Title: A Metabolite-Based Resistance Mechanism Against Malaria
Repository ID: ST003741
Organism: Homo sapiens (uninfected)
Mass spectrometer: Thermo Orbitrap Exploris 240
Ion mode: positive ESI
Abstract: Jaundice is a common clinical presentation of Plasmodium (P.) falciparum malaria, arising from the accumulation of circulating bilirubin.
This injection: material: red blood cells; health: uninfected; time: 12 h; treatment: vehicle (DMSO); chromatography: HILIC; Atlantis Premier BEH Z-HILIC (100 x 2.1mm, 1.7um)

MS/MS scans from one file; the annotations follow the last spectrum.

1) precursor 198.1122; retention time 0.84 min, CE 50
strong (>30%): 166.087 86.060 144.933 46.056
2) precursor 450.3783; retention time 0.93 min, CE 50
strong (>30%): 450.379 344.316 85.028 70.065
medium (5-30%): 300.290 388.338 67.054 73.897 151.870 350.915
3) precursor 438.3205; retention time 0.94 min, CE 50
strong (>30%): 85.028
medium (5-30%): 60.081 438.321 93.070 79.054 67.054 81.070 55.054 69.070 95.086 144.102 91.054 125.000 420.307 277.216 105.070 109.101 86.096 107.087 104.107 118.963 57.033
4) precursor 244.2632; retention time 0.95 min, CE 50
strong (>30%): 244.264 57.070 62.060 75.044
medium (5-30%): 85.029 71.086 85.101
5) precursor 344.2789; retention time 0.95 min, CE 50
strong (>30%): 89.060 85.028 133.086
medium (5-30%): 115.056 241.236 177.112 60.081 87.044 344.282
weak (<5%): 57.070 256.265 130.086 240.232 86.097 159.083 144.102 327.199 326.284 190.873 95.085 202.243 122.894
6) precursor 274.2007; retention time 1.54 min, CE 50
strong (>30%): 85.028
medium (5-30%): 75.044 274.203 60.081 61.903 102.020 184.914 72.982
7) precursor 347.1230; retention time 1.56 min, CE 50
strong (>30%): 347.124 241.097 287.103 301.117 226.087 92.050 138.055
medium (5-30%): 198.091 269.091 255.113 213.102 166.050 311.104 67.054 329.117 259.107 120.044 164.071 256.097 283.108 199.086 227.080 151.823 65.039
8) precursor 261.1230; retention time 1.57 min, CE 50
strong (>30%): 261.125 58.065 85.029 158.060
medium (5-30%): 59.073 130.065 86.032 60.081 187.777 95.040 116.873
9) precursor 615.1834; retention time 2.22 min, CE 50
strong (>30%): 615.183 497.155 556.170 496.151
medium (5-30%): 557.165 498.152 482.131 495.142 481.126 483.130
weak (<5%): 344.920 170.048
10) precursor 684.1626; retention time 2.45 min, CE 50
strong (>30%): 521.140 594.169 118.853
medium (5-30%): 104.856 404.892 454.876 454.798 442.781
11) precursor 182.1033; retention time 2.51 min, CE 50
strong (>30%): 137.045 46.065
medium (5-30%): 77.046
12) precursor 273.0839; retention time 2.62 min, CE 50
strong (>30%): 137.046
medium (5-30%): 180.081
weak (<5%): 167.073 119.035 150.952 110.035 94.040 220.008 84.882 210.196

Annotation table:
1 (198.1122): Fragments: 166.087 C9H12NO2+, 86.060 C4H8NO+. Composition C10H16NO3+; not identified further.
2 (450.3783): Fragment formulas: 344.316 C20H42NO3+, 85.028 C4H5O2+. Tentative composition C24H52NO6+.
3 (438.3205): CAR 18:3;O, C25H43NO5, [M+H]+; acylcarnitine by its class-specific fragments. The places of the oxygens and of any double bond are not determined.
4 (244.2632): Ion C15H34NO+, likely [M+H]+ of C15H33NO; structure open.
Ranked candidates for C15H33NO [M+H]+: 2-(tridecan-2-ylamino)ethanol, CCCCCCCCCCCC(C)NCCO (0.15); not listed (0.85)
5 (344.2789): Composition C19H38NO4+; not identified further.
6 (274.2007): Fragment formulas: 85.028 C4H5O2+, 75.044 C3H7O2+. Composition C14H28NO4+; not identified further.
7 (347.1230): Ion C17H19N2O6+, likely [M+H]+ of C17H18N2O6; structure open.
8 (261.1230): Fragments: 158.060 C10H8NO+, 130.065 C9H8N+, 85.029 C4H5O2+, 58.065 C3H8N+. Composition C14H17N2O3+; not identified further.
9 (615.1834): Unknown.
10 (684.1626): Unassigned.
11 (182.1033): Fragment formulas: 137.045 C5H5N4O+, 46.065 C2H8N+. Ion C7H12N5O+, likely [M+H]+ of C7H11N5O; structure open.
12 (273.0839): Composition C10H9N8O2+; not identified further.
